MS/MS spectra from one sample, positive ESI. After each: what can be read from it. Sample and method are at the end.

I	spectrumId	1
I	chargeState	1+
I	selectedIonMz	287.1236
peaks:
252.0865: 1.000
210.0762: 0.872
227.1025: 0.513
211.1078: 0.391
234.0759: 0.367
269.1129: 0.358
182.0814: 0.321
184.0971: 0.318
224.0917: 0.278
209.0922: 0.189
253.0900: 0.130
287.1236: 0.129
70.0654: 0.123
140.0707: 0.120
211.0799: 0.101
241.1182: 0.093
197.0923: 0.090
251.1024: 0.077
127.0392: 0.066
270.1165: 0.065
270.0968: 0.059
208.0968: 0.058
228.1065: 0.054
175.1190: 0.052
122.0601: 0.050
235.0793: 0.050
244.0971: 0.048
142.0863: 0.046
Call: Best ion formula, uncertain: C12H19N2O6+. Estimated probability 0.54. Retention time: 0.4 min.
Peak assignments: m/z 287.1236 C12H19N2O6+ precursor | m/z 270.0968 C12H16NO6+ loss of NH3 | m/z 269.1129 C12H17N2O5+ loss of H2O | m/z 252.0865 C12H14NO5+ loss of H2O + NH3 | m/z 251.1024 C12H15N2O4+ loss of 2 H2O | m/z 241.1182 C11H17N2O4+ loss of CH2O2 | m/z 234.0759 C12H12NO4+ loss of 2 H2O + NH3 | m/z 227.1025 C10H15N2O4+ loss of C2H4O2 | m/z 224.0917 C11H14NO4+ loss of CH5NO2 | m/z 211.1078 C10H15N2O3+ loss of C2H4O3 | m/z 210.0762 C10H12NO4+ loss of C2H7NO2 | m/z 209.0922 C10H13N2O3+ loss of C2H6O3 | m/z 208.0968 C11H14NO3+ loss of CH5NO3 | m/z 197.0923 C9H13N2O3+ loss of C3H6O3 | m/z 184.0971 C9H14NO3+ loss of C3H5NO3 | m/z 182.0814 C9H12NO3+ loss of C3H7NO3 | m/z 142.0863 C7H12NO2+ loss of C5H7NO4 | m/z 140.0707 C7H10NO2+ loss of C5H9NO4 | m/z 127.0392 C6H7O3+ loss of C6H12N2O3 | m/z 122.0601 C7H8NO+ loss of C5H11NO5 | m/z 70.0654 C4H8N+

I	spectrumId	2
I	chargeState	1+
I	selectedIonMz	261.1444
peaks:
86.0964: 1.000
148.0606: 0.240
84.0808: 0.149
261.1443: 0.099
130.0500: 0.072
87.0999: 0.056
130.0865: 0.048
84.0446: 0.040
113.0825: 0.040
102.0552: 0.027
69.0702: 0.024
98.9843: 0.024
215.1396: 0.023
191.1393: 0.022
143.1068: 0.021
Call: C11H20N2O5, [M+H]+: Leu-Glu or an isomer (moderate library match). CC(C)CC(N)C(=O)NC(CCC(=O)O)C(=O)O. Class: Organic acids and derivatives > Carboxylic acids and derivatives. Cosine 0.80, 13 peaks. Retention time: 0.4 min.
Peak assignments: m/z 261.1443 C11H21N2O5+ precursor | m/z 215.1396 C10H19N2O3+ loss of CH2O2 | m/z 148.0606 C5H10NO4+ loss of C6H11NO | m/z 130.0865 C6H12NO2+ loss of C5H9NO3 | m/z 130.0500 C5H8NO3+ loss of C6H13NO2 | m/z 102.0552 C4H8NO2+ loss of C7H13NO3 | m/z 86.0964 C5H12N+ loss of C6H9NO5 | m/z 84.0808 C5H10N+ loss of C6H11NO5 | m/z 84.0446 C4H6NO+ loss of C7H15NO4 | m/z 69.0702 C5H9+ loss of C6H12N2O5

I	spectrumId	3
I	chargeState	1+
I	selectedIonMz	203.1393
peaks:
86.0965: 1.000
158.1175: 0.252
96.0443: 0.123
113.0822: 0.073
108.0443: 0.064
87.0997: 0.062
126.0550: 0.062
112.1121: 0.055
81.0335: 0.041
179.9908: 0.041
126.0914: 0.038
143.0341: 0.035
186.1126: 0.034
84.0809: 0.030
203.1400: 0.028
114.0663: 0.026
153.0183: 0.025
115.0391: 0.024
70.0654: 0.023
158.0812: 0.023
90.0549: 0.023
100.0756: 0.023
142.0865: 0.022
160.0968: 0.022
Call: C9H19N2O3+; most likely C9H18N2O3 as [M+H]+. No structure assigned. Class: Carboxylic acids and derivatives. Estimated probability 0.94. Retention time: 0.4 min.
Possible structures for C9H18N2O3 [M+H]+ (probability): 0.21 Leu-ala, CC(C)CC(N)C(=O)NC(C)C(=O)O | 0.06 H-ile-ala-oh, CCC(C)C(N)C(=O)NC(C)C(=O)O | 0.73 other
Peak assignments: m/z 203.1400 C9H19N2O3+ precursor | m/z 158.1175 C8H16NO2+ loss of CH3NO | m/z 126.0550 C6H8NO2+ loss of C3H11NO | m/z 112.1121 C7H14N+ loss of C2H5NO3 | m/z 108.0443 C6H6NO+ loss of C3H13NO2 | m/z 96.0443 C5H6NO+ loss of C4H13NO2 | m/z 86.0965 C5H12N+ loss of C4H7NO3 | m/z 81.0335 C5H5O+ loss of C4H14N2O2

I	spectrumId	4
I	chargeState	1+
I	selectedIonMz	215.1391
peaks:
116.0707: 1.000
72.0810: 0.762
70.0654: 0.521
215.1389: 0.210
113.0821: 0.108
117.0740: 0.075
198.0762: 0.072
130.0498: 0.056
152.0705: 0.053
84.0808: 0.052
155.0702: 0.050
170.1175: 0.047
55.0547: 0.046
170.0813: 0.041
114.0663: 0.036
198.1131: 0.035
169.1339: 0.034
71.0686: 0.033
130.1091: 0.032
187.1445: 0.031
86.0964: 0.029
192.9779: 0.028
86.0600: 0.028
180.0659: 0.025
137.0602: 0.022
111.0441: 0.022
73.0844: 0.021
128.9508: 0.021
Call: Tentative: Valylproline (C10H18N2O3, [M+H]+), C(=O)(O)C1CCCN1C(=O)C(N)C(C)C, or a close isomer. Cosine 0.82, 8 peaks. Retention time: 0.4 min.
Peak assignments: m/z 215.1389 C10H19N2O3+ precursor | m/z 170.0813 C8H12NO3+ loss of C2H7N | m/z 116.0707 C5H10NO2+ loss of C5H9NO | m/z 86.0964 C5H12N+ loss of C5H7NO3 | m/z 84.0808 C5H10N+ loss of C5H9NO3 | m/z 72.0810 C4H10N+ loss of C6H9NO3 | m/z 70.0654 C4H8N+ loss of C6H11NO3 | m/z 55.0547 C4H7+ loss of C6H12N2O3

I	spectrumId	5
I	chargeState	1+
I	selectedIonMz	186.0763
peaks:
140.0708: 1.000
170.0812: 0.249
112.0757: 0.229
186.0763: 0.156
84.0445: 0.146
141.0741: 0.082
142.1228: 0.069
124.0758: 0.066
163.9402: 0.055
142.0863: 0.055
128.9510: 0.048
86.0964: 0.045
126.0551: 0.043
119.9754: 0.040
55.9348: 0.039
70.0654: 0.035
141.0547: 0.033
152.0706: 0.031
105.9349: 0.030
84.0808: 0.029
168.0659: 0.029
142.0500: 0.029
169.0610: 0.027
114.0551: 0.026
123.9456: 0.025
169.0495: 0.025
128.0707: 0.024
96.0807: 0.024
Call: The ion is C8H12NO4+. Estimated probability 1.00. Retention time: 0.4 min.
Possible structures for C8H11NO4 [M+H]+ (probability): 0.23 1-(2-oxopropanoyl)pyrrolidine-2-carboxylic acid, CC(=O)C(=O)N1CCCC1C(=O)O | 0.77 other
Peak assignments: m/z 186.0763 C8H12NO4+ precursor | m/z 142.0863 C7H12NO2+ loss of CO2 | m/z 140.0708 C7H10NO2+ loss of CH2O2 | m/z 126.0551 C6H8NO2+ loss of C2H4O2 | m/z 124.0758 C7H10NO+ loss of CH2O3 | m/z 112.0757 C6H10NO+ loss of C2H2O3 | m/z 86.0964 C5H12N+ loss of C3O4 | m/z 84.0445 C4H6NO+ loss of C4H6O3

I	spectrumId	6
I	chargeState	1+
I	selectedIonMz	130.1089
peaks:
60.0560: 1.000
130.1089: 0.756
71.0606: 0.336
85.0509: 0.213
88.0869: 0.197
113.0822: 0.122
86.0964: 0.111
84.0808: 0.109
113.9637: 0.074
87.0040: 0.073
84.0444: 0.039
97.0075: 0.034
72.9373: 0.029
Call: The ion is C4H12N5+. Class: Organonitrogen compounds. Estimated probability 1.00. Retention time: 0.4 min.
Peak assignments: m/z 130.1089 C4H12N5+ precursor | m/z 113.0822 C4H9N4+ loss of NH3 | m/z 88.0869 C3H10N3+ loss of CH2N2 | m/z 71.0606 C3H7N2+ loss of CH5N3

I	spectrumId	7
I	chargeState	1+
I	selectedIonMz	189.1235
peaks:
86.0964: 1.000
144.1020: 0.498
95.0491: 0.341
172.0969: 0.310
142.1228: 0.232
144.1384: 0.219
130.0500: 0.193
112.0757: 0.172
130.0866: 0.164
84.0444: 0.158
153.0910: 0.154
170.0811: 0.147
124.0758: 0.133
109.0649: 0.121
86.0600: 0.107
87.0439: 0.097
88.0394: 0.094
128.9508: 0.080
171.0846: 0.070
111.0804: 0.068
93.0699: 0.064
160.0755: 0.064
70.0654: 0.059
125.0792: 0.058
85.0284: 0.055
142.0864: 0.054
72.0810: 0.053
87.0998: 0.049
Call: C8H17N2O3+; most likely C8H16N2O3 as [M+H]+. No structure assigned. Estimated probability 0.90. Retention time: 0.4 min.
Peak assignments: m/z 172.0969 C8H14NO3+ loss of NH3 | m/z 144.1020 C7H14NO2+ loss of CH3NO | m/z 142.0864 C7H12NO2+ loss of CH5NO | m/z 130.0866 C6H12NO2+ loss of C2H5NO | m/z 130.0500 C5H8NO3+ loss of C3H9N | m/z 124.0758 C7H10NO+ loss of CH7NO2 | m/z 112.0757 C6H10NO+ loss of C2H7NO2 | m/z 111.0804 C7H11O+ loss of CH6N2O2 | m/z 109.0649 C7H9O+ loss of CH8N2O2 | m/z 95.0491 C6H7O+ loss of C2H10N2O2 | m/z 93.0699 C7H9+ loss of CH8N2O3 | m/z 88.0394 C3H6NO2+ loss of C5H11NO | m/z 87.0439 C4H7O2+ loss of C4H10N2O | m/z 86.0964 C5H12N+ loss of C3H5NO3 | m/z 86.0600 C4H8NO+ loss of C4H9NO2 | m/z 85.0284 C4H5O2+ loss of C4H12N2O | m/z 84.0444 C4H6NO+ loss of C4H11NO2 | m/z 72.0810 C4H10N+ loss of C4H7NO3 | m/z 70.0654 C4H8N+ loss of C4H9NO3

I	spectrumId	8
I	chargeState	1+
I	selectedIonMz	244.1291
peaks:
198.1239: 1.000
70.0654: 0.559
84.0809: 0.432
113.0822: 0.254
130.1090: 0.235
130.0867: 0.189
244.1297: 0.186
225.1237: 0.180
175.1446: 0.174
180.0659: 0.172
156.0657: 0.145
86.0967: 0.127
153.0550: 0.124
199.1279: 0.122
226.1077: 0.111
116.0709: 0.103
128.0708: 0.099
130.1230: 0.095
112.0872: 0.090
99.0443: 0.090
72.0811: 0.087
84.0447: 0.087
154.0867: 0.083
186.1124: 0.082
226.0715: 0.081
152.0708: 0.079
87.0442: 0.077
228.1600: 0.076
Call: C10H18N3O4+; most likely C10H17N3O4 as [M+H]+. No structure assigned. Estimated probability 0.82. Retention time: 0.4 min.
Peak assignments: m/z 244.1297 C10H18N3O4+ precursor | m/z 198.1239 C9H16N3O2+ loss of CH2O2 | m/z 186.1124 C9H16NO3+ loss of CH2N2O | m/z 180.0659 C9H10NO3+ loss of CH8N2O | m/z 156.0657 C7H10NO3+ loss of C3H8N2O | m/z 154.0867 C8H12NO2+ loss of C2H6N2O2 | m/z 153.0550 C8H9O3+ loss of C2H9N3O | m/z 152.0708 C8H10NO2+ loss of C2H8N2O2 | m/z 130.1230 C7H16NO+ loss of C3H2N2O3 | m/z 130.0867 C6H12NO2+ loss of C4H6N2O2 | m/z 128.0708 C6H10NO2+ loss of C4H8N2O2 | m/z 116.0709 C5H10NO2+ loss of C5H8N2O2 | m/z 112.0872 C5H10N3+ loss of C5H8O4 | m/z 99.0443 C5H7O2+ loss of C5H11N3O2 | m/z 87.0442 C4H7O2+ loss of C6H11N3O2 | m/z 86.0967 C5H12N+ loss of C5H6N2O4 | m/z 84.0809 C5H10N+ loss of C5H8N2O4 | m/z 84.0447 C4H6NO+ loss of C6H12N2O3 | m/z 72.0811 C4H10N+ loss of C6H8N2O4 | m/z 70.0654 C4H8N+ loss of C6H10N2O4

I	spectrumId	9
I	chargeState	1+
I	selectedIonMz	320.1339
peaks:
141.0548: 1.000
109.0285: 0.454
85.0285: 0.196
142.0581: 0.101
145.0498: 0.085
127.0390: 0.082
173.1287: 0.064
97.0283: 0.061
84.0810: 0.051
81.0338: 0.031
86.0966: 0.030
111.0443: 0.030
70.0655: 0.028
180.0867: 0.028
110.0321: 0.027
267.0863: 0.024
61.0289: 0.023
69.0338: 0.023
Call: The ion is C13H22NO8+. Class: Organooxygen compounds. Estimated probability 1.00. Retention time: 0.5 min.
Peak assignments: m/z 145.0498 C6H9O4+ loss of C7H13NO4 | m/z 141.0548 C7H9O3+ loss of C6H13NO5 | m/z 127.0390 C6H7O3+ loss of C7H15NO5 | m/z 109.0285 C6H5O2+ | m/z 97.0283 C5H5O2+ | m/z 85.0285 C4H5O2+

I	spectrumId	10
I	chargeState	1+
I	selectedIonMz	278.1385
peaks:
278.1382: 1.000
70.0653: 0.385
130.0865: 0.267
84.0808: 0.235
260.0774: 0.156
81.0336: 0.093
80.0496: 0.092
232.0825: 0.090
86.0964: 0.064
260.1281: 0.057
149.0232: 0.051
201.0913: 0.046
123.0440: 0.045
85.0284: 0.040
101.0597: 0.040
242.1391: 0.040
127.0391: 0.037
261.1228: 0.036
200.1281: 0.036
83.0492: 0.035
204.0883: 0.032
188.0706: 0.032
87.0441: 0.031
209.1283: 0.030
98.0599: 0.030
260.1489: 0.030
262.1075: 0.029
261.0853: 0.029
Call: Best ion formula, uncertain: C15H20NO4+. Estimated probability 0.56. Retention time: 0.5 min.
Peak assignments: m/z 278.1382 C15H20NO4+ precursor | m/z 262.1075 C14H16NO4+ loss of CH4 | m/z 260.1281 C15H18NO3+ loss of H2O | m/z 201.0913 C13H13O2+ loss of C2H7NO2 | m/z 188.0706 C11H10NO2+ loss of C4H10O2 | m/z 149.0232 C8H5O3+ loss of C7H15NO | m/z 130.0865 C6H12NO2+ loss of C9H8O2 | m/z 127.0391 C6H7O3+ loss of C9H13NO | m/z 123.0440 C7H7O2+ loss of C8H13NO2 | m/z 101.0597 C5H9O2+ loss of C10H11NO2 | m/z 98.0599 C5H8NO+ loss of C10H12O3 | m/z 87.0441 C4H7O2+ loss of C11H13NO2 | m/z 86.0964 C5H12N+ loss of C10H8O4 | m/z 85.0284 C4H5O2+ loss of C11H15NO2 | m/z 84.0808 C5H10N+ loss of C10H10O4 | m/z 83.0492 C5H7O+ loss of C10H13NO3 | m/z 81.0336 C5H5O+ loss of C10H15NO3 | m/z 80.0496 C5H6N+ loss of C10H14O4 | m/z 70.0653 C4H8N+

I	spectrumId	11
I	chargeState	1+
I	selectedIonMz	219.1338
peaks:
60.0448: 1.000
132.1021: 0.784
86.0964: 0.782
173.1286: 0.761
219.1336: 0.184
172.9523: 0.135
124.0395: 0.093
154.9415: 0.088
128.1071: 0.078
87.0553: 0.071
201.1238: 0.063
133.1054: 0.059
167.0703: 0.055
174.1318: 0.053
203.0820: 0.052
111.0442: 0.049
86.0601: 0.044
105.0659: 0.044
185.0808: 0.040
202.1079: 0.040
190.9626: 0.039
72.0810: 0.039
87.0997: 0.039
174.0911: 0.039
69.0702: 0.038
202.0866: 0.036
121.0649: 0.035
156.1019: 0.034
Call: C9H19N2O4+; most likely C9H18N2O4 as [M+H]+. No structure assigned. Class: Carboxylic acids and derivatives. Estimated probability 0.98. Retention time: 0.5 min.
Possible structures for C9H18N2O4 [M+H]+ (probability): 0.06 Ser-Ile, CCC(C)C(NC(=O)C(N)CO)C(=O)O | 0.05 Serylleucine, CC(C)CC(NC(=O)C(N)CO)C(=O)O | 0.89 other
Peak assignments: m/z 219.1336 C9H19N2O4+ precursor | m/z 201.1238 C9H17N2O3+ loss of H2O | m/z 173.1286 C8H17N2O2+ loss of CH2O2 | m/z 132.1021 C6H14NO2+ loss of C3H5NO2 | m/z 128.1071 C7H14NO+ loss of C2H5NO3 | m/z 124.0395 C6H6NO2+ loss of C3H13NO2 | m/z 111.0442 C6H7O2+ loss of C3H12N2O2 | m/z 105.0659 C3H9N2O2+ loss of C6H10O2 | m/z 87.0553 C3H7N2O+ loss of C6H12O3 | m/z 86.0964 C5H12N+ loss of C4H7NO4 | m/z 86.0601 C4H8NO+ loss of C5H11NO3 | m/z 60.0448 C2H6NO+ loss of C7H13NO3

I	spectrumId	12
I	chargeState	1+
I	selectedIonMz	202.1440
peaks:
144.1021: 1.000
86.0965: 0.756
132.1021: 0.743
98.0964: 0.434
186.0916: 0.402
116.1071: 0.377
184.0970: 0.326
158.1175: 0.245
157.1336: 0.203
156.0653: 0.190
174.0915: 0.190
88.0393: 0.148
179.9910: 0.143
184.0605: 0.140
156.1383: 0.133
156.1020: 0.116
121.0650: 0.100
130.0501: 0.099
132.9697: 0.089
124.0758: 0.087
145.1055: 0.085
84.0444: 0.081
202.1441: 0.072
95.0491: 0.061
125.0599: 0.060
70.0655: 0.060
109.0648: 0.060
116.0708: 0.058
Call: C10H20NO3+; most likely C10H19NO3 as [M+H]+. No structure assigned. Class: Carboxylic acids and derivatives. Estimated probability 0.97. Retention time: 0.5 min.
Possible structures for C10H19NO3 [M+H]+ (probability): 0.13 CC(=O)CCNC(CC(C)C)C(=O)O (in silico) | 0.07 CC(=O)CC(C)NC(C(=O)O)C(C)C | 0.80 other
Peak assignments: m/z 202.1441 C10H20NO3+ precursor | m/z 158.1175 C8H16NO2+ loss of C2H4O | m/z 156.1383 C9H18NO+ loss of CH2O2 | m/z 156.1020 C8H14NO2+ loss of C2H6O | m/z 144.1021 C7H14NO2+ loss of C3H6O | m/z 132.1021 C6H14NO2+ loss of C4H6O | m/z 130.0501 C5H8NO3+ loss of C5H12 | m/z 125.0599 C7H9O2+ loss of C3H11NO | m/z 124.0758 C7H10NO+ loss of C3H10O2 | m/z 121.0650 C8H9O+ loss of C2H11NO2 | m/z 116.1071 C6H14NO+ loss of C4H6O2 | m/z 116.0708 C5H10NO2+ loss of C5H10O | m/z 109.0648 C7H9O+ loss of C3H11NO2 | m/z 98.0964 C6H12N+ loss of C4H8O3 | m/z 95.0491 C6H7O+ loss of C4H13NO2 | m/z 88.0393 C3H6NO2+ loss of C7H14O | m/z 86.0965 C5H12N+ loss of C5H8O3 | m/z 84.0444 C4H6NO+ loss of C6H14O2 | m/z 70.0655 C4H8N+ loss of C6H12O3

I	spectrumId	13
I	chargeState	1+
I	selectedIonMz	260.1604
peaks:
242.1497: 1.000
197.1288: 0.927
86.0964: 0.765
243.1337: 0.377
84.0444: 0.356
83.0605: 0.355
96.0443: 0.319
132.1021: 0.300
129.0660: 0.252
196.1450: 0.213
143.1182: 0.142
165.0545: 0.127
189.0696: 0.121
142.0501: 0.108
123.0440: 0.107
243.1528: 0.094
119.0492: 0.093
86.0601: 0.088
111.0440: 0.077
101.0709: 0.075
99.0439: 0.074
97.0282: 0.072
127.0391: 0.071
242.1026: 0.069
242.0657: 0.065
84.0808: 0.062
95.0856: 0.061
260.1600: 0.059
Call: C11H22N3O4+; most likely C11H21N3O4 as [M+H]+. No structure assigned. Estimated probability 0.95. Retention time: 0.5 min.
Possible structures for C11H21N3O4 [M+H]+ (probability): 0.10 Gln-Ile, CCC(C)C(NC(=O)C(N)CCC(N)=O)C(=O)O | 0.06 Gln-Leu, CC(C)CC(NC(=O)C(N)CCC(N)=O)C(=O)O | 0.84 other
Peak assignments: m/z 260.1600 C11H22N3O4+ precursor | m/z 243.1337 C11H19N2O4+ loss of NH3 | m/z 242.1497 C11H20N3O3+ loss of H2O | m/z 197.1288 C10H17N2O2+ loss of CH5NO2 | m/z 196.1450 C10H18N3O+ loss of CH2O2 + H2O | m/z 143.1182 C7H15N2O+ loss of C4H7NO3 | m/z 142.0501 C6H8NO3+ loss of C5H14N2O | m/z 132.1021 C6H14NO2+ loss of C5H8N2O2 | m/z 129.0660 C5H9N2O2+ loss of C6H13NO2 | m/z 127.0391 C6H7O3+ loss of C5H15N3O | m/z 123.0440 C7H7O2+ loss of C4H15N3O2 | m/z 119.0492 C8H7O+ loss of C3H15N3O3 | m/z 111.0440 C6H7O2+ loss of C5H15N3O2 | m/z 101.0709 C4H9N2O+ loss of C7H13NO3 | m/z 99.0439 C5H7O2+ loss of C6H15N3O2 | m/z 97.0282 C5H5O2+ loss of C6H17N3O2 | m/z 96.0443 C5H6NO+ loss of C6H16N2O3 | m/z 95.0856 C7H11+ loss of C4H11N3O4 | m/z 86.0964 C5H12N+ loss of C6H10N2O4 | m/z 86.0601 C4H8NO+ loss of C7H14N2O3 | m/z 84.0808 C5H10N+ loss of C6H12N2O4 | m/z 84.0444 C4H6NO+ loss of C7H16N2O3 | m/z 83.0605 C4H7N2+ loss of C7H15NO4

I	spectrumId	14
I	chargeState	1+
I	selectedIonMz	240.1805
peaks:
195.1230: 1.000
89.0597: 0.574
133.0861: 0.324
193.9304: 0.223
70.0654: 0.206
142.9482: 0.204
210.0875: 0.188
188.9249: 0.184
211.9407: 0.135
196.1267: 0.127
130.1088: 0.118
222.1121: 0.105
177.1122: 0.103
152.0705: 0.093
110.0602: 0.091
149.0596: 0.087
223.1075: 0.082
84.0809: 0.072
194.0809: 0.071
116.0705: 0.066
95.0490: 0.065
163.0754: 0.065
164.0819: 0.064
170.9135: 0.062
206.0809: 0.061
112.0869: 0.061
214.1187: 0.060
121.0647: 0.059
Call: The ion is C10H26NO5+. Estimated probability 0.93. Retention time: 0.6 min.
Peak assignments: m/z 195.1230 C8H19O5+ loss of C2H7N | m/z 177.1122 C8H17O4+ loss of C2H9NO | m/z 121.0647 C8H9O+ loss of C2H17NO4 | m/z 95.0490 C6H7O+ loss of C4H19NO4 | m/z 89.0597 C4H9O2+ loss of C6H17NO3

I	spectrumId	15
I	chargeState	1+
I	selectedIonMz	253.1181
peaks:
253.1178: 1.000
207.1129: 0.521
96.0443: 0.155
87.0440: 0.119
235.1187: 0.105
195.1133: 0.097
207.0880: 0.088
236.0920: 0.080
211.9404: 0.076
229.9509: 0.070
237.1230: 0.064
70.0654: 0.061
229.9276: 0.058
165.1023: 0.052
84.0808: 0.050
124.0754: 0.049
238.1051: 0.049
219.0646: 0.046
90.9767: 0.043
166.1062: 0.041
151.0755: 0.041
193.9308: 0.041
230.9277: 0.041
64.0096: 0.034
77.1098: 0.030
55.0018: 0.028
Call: The ion is C12H17N2O4+. Class: Carboxylic acids and derivatives. Estimated probability 0.97. Retention time: 0.6 min.
Peak assignments: m/z 253.1178 C12H17N2O4+ precursor | m/z 236.0920 C12H14NO4+ loss of NH3 | m/z 207.1129 C11H15N2O2+ loss of CH2O2 | m/z 195.1133 C10H15N2O2+ loss of C2H2O2 | m/z 165.1023 C9H13N2O+ loss of C3H4O3 | m/z 151.0755 C9H11O2+ loss of C3H6N2O2 | m/z 124.0754 C7H10NO+ loss of C5H7NO3 | m/z 96.0443 C5H6NO+ loss of C7H11NO3 | m/z 87.0440 C4H7O2+ loss of C8H10N2O2 | m/z 84.0808 C5H10N+ loss of C7H7NO4 | m/z 70.0654 C4H8N+ loss of C8H9NO4

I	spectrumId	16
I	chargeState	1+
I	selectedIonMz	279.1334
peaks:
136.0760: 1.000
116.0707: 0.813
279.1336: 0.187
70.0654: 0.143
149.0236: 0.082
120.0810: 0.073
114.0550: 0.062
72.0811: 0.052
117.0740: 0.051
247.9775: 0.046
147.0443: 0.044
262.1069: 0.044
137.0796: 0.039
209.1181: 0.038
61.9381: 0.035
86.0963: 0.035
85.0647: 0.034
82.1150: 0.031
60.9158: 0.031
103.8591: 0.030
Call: Neutral formula C14H18N2O4 ([M+H]+); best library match tyrosyl-proline, SMILES c1cc(CC(N)C(=O)N2CCCC2C(=O)O)ccc1O. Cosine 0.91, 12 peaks. Retention time: 0.7 min.
Peak assignments: m/z 279.1336 C14H19N2O4+ precursor | m/z 262.1069 C14H16NO4+ loss of NH3 | m/z 149.0236 C8H5O3+ loss of C6H14N2O | m/z 147.0443 C9H7O2+ loss of C5H12N2O2 | m/z 136.0760 C8H10NO+ tyrosine immonium | m/z 120.0810 C8H10N+ phenylalanine immonium | m/z 116.0707 C5H10NO2+ from *N1CCCC1C(=O)O | m/z 114.0550 C5H8NO2+ from *N1CCCC1C(=O)O | m/z 86.0963 C5H12N+ loss of C9H7NO4 | m/z 72.0811 C4H10N+ | m/z 70.0654 C4H8N+ pyrrolinium (proline/pyrrolidine immonium)

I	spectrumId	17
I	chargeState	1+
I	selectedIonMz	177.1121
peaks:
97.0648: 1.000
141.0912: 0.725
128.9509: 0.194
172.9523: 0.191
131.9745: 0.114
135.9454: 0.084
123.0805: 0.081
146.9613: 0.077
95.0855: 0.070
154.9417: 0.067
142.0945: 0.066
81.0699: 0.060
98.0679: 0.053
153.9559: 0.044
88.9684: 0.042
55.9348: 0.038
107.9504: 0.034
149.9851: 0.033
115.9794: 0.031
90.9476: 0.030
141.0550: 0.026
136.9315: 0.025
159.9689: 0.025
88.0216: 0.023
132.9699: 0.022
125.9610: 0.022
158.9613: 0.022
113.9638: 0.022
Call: C8H17O4+; most likely C8H16O4 as [M+H]+. No structure assigned. Estimated probability 0.93. Retention time: 0.7 min.
Possible structures for C8H16O4 [M+H]+ (probability): 0.18 CC(O)C1(O)CCC(O)OC1C (in silico) | 0.04 2,3-Dihydropyrenophorolic acid, CC(O)CCC(O)CCC(=O)O | 0.78 other
Peak assignments: m/z 141.0912 C8H13O2+ loss of 2 H2O | m/z 123.0805 C8H11O+ loss of 3 H2O | m/z 97.0648 C6H9O+ loss of C2H8O3 | m/z 95.0855 C7H11+ loss of CH6O4 | m/z 81.0699 C6H9+ loss of C2H8O4

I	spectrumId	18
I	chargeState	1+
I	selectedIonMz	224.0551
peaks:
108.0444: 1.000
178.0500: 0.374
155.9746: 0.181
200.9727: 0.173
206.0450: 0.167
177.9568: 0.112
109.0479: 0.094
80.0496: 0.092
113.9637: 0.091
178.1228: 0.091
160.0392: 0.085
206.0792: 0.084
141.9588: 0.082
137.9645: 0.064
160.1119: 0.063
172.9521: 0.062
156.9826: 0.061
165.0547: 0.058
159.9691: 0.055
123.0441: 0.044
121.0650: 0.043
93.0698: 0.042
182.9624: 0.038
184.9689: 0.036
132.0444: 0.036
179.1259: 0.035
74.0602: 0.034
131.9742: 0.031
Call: The ion is C10H10NO5+. Estimated probability 0.98. Retention time: 0.7 min.
Possible structures for C10H9NO5 [M+H]+ (probability): 0.10 O=Cc1ccc2n1C(CC(=O)O)C(=O)OC2 (in silico) | 0.03 O=C1C=CC(=NC(CC(=O)O)C(=O)O)C=C1 (in silico) | 0.87 other
Peak assignments: m/z 206.0450 C10H8NO4+ loss of H2O | m/z 178.0500 C9H8NO3+ loss of CH2O2 | m/z 165.0547 C9H9O3+ loss of CHNO2 | m/z 160.0392 C9H6NO2+ loss of CH2O2 + H2O | m/z 123.0441 C7H7O2+ loss of C3H3NO3 | m/z 121.0650 C8H9O+ loss of C2HNO4 | m/z 108.0444 C6H6NO+ loss of C4H4O4 | m/z 93.0698 C7H9+ loss of C3HNO5 | m/z 80.0496 C5H6N+ loss of C5H4O5

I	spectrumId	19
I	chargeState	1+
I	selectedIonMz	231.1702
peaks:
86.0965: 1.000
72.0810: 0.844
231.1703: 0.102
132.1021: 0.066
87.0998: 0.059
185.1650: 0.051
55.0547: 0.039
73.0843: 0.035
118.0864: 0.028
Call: Putatively ValylIsoleucine (C11H22N2O3, [M+H]+): CCC(C)C(NC(=O)C(N)C(C)C)C(=O)O Alternative with the same formula: Leucylvaline (CC(C)CC(N)C(=O)NC(C(=O)O)C(C)C). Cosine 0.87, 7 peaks. Retention time: 0.8 min.
Peak assignments: m/z 231.1703 C11H23N2O3+ precursor | m/z 185.1650 C10H21N2O+ loss of CH2O2 | m/z 132.1021 C6H14NO2+ loss of C5H9NO | m/z 86.0965 C5H12N+ loss of C6H11NO3 | m/z 72.0810 C4H10N+ loss of C7H13NO3 | m/z 55.0547 C4H7+ loss of C7H16N2O3

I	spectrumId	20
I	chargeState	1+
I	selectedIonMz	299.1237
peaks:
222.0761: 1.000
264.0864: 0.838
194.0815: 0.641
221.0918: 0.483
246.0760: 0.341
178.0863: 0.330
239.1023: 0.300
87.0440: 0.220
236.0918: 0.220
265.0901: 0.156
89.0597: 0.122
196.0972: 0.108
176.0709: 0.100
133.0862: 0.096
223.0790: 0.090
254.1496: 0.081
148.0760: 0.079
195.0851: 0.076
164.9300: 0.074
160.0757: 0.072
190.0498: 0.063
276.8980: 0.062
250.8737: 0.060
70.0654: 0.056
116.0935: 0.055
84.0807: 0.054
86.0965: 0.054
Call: The ion is C13H19N2O6+. Estimated probability 0.94. Retention time: 0.8 min.
Peak assignments: m/z 264.0864 C13H14NO5+ loss of H2O + NH3 | m/z 246.0760 C13H12NO4+ loss of 2 H2O + NH3 | m/z 239.1023 C11H15N2O4+ loss of C2H4O2 | m/z 236.0918 C12H14NO4+ loss of CH5NO2 | m/z 222.0761 C11H12NO4+ loss of C2H7NO2 | m/z 221.0918 C11H13N2O3+ loss of C2H6O3 | m/z 196.0972 C10H14NO3+ loss of C3H5NO3 | m/z 194.0815 C10H12NO3+ loss of C3H7NO3 | m/z 190.0498 C10H8NO3+ loss of C3H11NO3 | m/z 178.0863 C10H12NO2+ loss of C3H7NO4 | m/z 176.0709 C10H10NO2+ loss of C3H9NO4 | m/z 160.0757 C10H10NO+ loss of C3H9NO5 | m/z 148.0760 C9H10NO+ loss of C4H9NO5 | m/z 133.0862 C6H13O3+ loss of C7H6N2O3 | m/z 89.0597 C4H9O2+ | m/z 87.0440 C4H7O2+ | m/z 86.0965 C5H12N+ | m/z 84.0807 C5H10N+ | m/z 70.0654 C4H8N+

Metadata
Source: Homo sapiens
Mass spectrometer: Q Exactive
Method: positive mode, Q Exactive
Material: stool
Clinical group: schizophrenia
Data set: Schizophrenia and aging study
Tags: Metabolomics, Stool, LC/MS
